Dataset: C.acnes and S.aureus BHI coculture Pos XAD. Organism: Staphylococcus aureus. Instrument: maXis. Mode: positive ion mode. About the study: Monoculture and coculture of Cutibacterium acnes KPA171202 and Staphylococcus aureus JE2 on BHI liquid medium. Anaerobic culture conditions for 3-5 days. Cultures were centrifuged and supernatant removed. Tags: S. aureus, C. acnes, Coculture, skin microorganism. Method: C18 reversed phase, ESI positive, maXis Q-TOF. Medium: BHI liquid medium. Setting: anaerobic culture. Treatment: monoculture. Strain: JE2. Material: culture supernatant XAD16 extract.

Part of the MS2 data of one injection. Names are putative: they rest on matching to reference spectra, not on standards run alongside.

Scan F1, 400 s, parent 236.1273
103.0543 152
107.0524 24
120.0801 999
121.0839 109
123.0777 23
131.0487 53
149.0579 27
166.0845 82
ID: [M+H]+ of Phe-C4:0 (C13H17NO3); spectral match. CCCC(=O)NC(Cc1ccccc1)C(=O)O.
Peaks: 131.0487 C9H7O+; 120.0801 C8H10N+ phenylalanine immonium; 103.0543 C8H7+

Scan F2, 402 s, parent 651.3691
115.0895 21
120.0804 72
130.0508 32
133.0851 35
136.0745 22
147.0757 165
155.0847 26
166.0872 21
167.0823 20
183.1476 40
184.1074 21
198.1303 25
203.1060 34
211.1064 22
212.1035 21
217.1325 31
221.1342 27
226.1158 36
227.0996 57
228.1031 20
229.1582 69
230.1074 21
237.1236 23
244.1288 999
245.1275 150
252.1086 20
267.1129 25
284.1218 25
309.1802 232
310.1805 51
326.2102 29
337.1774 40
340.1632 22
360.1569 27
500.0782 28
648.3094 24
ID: Ion formula C31H51N6O9+; adduct and structure open.
Peaks: 245.1275 C14H17N2O2+; 244.1288 C10H18N3O4+; 229.1582 C16H21O+; 183.1476 C10H19N2O+; 147.0757 C5H11N2O3+; 120.0804 C8H10N+

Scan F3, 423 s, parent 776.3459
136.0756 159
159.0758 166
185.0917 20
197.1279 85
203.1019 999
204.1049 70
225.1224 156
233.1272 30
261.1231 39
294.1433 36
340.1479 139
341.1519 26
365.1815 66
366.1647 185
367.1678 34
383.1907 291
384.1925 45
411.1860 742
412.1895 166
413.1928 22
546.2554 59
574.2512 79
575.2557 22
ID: Likely formula C35H49N7O13 ([M+H]+, ion C35H50N7O13+).
Candidates for C35H49N7O13 [M+H]+, with the chance of each: CC(C)CC(NC(=O)C1CCC(=O)N1)C(=O)NC(CC(=O)O)C(=O)NC(C)C(=O)NC(Cc1ccc(O)cc1)C(=O)N1CCCC1C(=O)NC(CO)C(=O)O (in silico) 10%; something else 90%
Peaks: 574.2512 C32H36N3O7+; 340.1479 C15H22N3O6+; 225.1224 C11H17N2O3+; 203.1019 C8H15N2O4+; 197.1279 C10H17N2O2+; 159.0758 C6H11N2O3+; 136.0756 C8H10NO+

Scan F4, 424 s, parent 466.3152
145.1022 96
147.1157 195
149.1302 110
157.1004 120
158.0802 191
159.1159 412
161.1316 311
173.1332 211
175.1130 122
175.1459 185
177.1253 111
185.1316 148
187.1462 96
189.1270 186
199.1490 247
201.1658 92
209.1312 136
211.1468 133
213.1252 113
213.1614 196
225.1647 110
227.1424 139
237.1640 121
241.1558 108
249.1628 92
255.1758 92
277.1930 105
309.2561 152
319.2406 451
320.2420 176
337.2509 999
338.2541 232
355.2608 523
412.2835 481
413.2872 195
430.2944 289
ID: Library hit: glycohyocholic acid; C26H43NO6; [M+H]+; CC(CCC(=O)NCC(=O)O)C1CCC2C3C(O)C(O)C4CC(O)CCC4(C)C3CCC12C.
Peaks: 430.2944 C26H40NO4+ (loss of 2 H2O); 412.2835 C26H38NO3+ (loss of 3 H2O); 355.2608 C24H35O2+; 337.2509 C24H33O+; 319.2406 C24H31+; 309.2561 C23H33+; 227.1424 C16H19O+; 211.1468 C16H19+; 209.1312 C16H17+; 189.1270 C13H17O+; 185.1316 C14H17+; 161.1316 C12H17+; 159.1159 C12H15+; 158.0802 C7H12NO3+ (piece *C(C)CCC(=O)NCC(=O)O); 157.1004 C12H13+; 147.1157 C11H15+

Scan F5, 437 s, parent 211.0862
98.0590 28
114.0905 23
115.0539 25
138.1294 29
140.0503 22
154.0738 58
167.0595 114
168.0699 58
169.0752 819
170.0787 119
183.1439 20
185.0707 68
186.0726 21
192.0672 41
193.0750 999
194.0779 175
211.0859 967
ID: C13H10N2O, [M+H]+: 1-acetyl beta carboline or an isomer (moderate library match). CC(=O)c1nccc2c1[nH]c1ccccc12.
Peaks: 211.0859 C13H11N2O+ precursor; 193.0750 C13H9N2+ (loss of H2O); 185.0707 C11H9N2O+ (loss of C2H2); 169.0752 C11H9N2+ (loss of C2H2O); 167.0595 C11H7N2+ (loss of C2H4O)

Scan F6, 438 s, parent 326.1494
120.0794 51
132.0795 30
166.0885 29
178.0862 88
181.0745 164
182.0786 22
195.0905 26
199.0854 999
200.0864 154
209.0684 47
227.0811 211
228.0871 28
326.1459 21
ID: Likely formula C18H19N3O3 ([M+H]+, ion C18H20N3O3+).
Candidates for C18H19N3O3 [M+H]+, with the chance of each: Cc1nc(C(=O)NC(C(=O)O)C(C)C)cc2c1[nH]c1ccccc12 21%; something else 79%
Peaks: 326.1459 C18H20N3O3+ precursor; 227.0811 C13H11N2O2+ (loss of C5H9NO); 199.0854 C12H11N2O+; 181.0745 C12H9N2+; 178.0862 C10H12NO2+; 120.0794 C8H10N+

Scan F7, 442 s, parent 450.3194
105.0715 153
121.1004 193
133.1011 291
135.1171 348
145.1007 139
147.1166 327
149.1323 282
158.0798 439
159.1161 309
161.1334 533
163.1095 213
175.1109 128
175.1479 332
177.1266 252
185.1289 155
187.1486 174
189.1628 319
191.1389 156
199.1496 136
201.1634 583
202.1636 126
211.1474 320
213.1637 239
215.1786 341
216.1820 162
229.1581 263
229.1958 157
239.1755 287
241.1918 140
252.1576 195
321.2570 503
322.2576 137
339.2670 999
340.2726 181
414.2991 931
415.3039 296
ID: Formula C26H43NO5, ion [M+H]+. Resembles Glycoursodeoxycholic acid (CC(CCC(=O)NCC(=O)O)C1CCC2C3C(O)CC4CC(O)CCC4(C)C3CCC12C) but not peak for peak; possibly an isomer. Ambiguous: glycodeoxycholic acid (CC(CCC(=O)NCC(=O)O)C1CCC2C3CCC4CC(O)CCC4(C)C3CC(O)C12C) fits too.
Peaks: 414.2991 C26H40NO3+ (loss of 2 H2O); 339.2670 C24H35O+; 321.2570 C24H33+; 252.1576 C14H22NO3+; 229.1581 C16H21O+; 215.1786 C16H23+; 213.1637 C16H21+; 211.1474 C16H19+; 201.1634 C15H21+; 189.1628 C14H21+; 177.1266 C12H17O+; 175.1479 C13H19+; 159.1161 C12H15+; 158.0798 C7H12NO3+; 149.1323 C11H17+; 147.1166 C11H15+; 145.1007 C11H13+; 135.1171 C10H15+; 133.1011 C10H13+; 121.1004 C9H13+

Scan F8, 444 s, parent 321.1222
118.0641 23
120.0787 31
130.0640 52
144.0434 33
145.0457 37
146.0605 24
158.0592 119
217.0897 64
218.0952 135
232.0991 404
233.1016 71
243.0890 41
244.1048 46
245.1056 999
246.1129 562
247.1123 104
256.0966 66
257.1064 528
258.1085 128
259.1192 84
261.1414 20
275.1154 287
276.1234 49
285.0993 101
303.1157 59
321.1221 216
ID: Likely formula C19H16N2O3 ([M+H]+, ion C19H17N2O3+).
Candidates for C19H16N2O3 [M+H]+, with the chance of each: O=C(O)C(O)Cc1c(-c2c[nH]c3ccccc23)[nH]c2ccccc12 (in silico) 15%; O=C(O)C(O)C(c1c[nH]c2ccccc12)c1c[nH]c2ccccc12 (in silico) 5%; something else 80%
Peaks: 321.1221 C19H17N2O3+ precursor; 275.1154 C18H15N2O+ (loss of CH2O2); 257.1064 C18H13N2+ (loss of CH2O2 + H2O); 256.0966 C15H14NO3+ (loss of C4H3N); 246.1129 C17H14N2+•; 245.1056 C17H13N2+ (loss of C2H4O3); 232.0991 C16H12N2+•; 218.0952 C16H12N+; 158.0592 C10H8NO+; 130.0640 C9H8N+

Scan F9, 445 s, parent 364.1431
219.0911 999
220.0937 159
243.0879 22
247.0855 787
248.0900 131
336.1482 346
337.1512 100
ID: Likely formula C24H17N3O ([M+H]+, ion C24H18N3O+).
Candidates for C24H17N3O [M+H]+, with the chance of each: Trisindoline, O=C1Nc2ccccc2C1(c1c[nH]c2ccccc12)c1c[nH]c2ccccc12 30%; 3,3-bis(1H-indol-2-yl)-1H-indol-2-one, O=C1Nc2ccccc2C1(c1cc2ccccc2[nH]1)c1cc2ccccc2[nH]1 10%; O=C1Nc2ccccc2C1(c1cc2ccccc2[nH]1)c1c[nH]c2ccccc12 (in silico) 3%; something else 57%
Peaks: 336.1482 C23H18N3+ (loss of CO); 247.0855 C16H11N2O+; 219.0911 C15H11N2+

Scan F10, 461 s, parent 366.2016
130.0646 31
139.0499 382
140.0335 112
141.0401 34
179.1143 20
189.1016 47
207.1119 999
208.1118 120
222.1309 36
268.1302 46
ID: Likely formula C18H27N3O5 ([M+H]+, ion C18H28N3O5+).
Peaks: 208.1118 C15H14N+; 207.1119 C11H15N2O2+; 189.1016 C11H13N2O+; 140.0335 C6H6NO3+; 139.0499 C6H7N2O2+

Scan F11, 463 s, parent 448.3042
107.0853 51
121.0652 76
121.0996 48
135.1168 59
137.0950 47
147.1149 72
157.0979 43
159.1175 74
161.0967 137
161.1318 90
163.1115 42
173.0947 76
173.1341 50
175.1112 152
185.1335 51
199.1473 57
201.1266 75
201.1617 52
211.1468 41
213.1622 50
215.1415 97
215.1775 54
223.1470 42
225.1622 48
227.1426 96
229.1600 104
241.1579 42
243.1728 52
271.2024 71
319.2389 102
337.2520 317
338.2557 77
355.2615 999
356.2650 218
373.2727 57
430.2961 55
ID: Ion formula C26H42NO5+; adduct and structure open.
Peaks: 373.2727 C24H37O3+ (loss of C2H5NO2); 355.2615 C24H35O2+ (loss of C2H7NO3); 337.2520 C24H33O+; 243.1728 C17H23O+; 241.1579 C17H21O+; 227.1426 C16H19O+; 225.1622 C17H21+; 223.1470 C17H19+; 215.1775 C16H23+; 215.1415 C15H19O+; 213.1622 C16H21+; 211.1468 C16H19+; 201.1266 C14H17O+; 199.1473 C15H19+; 175.1112 C12H15O+; 173.0947 C12H13O+; 163.1115 C11H15O+; 161.1318 C12H17+; 137.0950 C9H13O+; 135.1168 C10H15+; 121.0652 C8H9O+; 107.0853 C8H11+

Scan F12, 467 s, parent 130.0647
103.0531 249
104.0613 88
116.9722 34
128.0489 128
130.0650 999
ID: Ion formula C9H8N+; adduct and structure open.
Peaks: 130.0650 C9H8N+ precursor; 104.0613 C8H8+•; 103.0531 C8H7+ (loss of HCN)
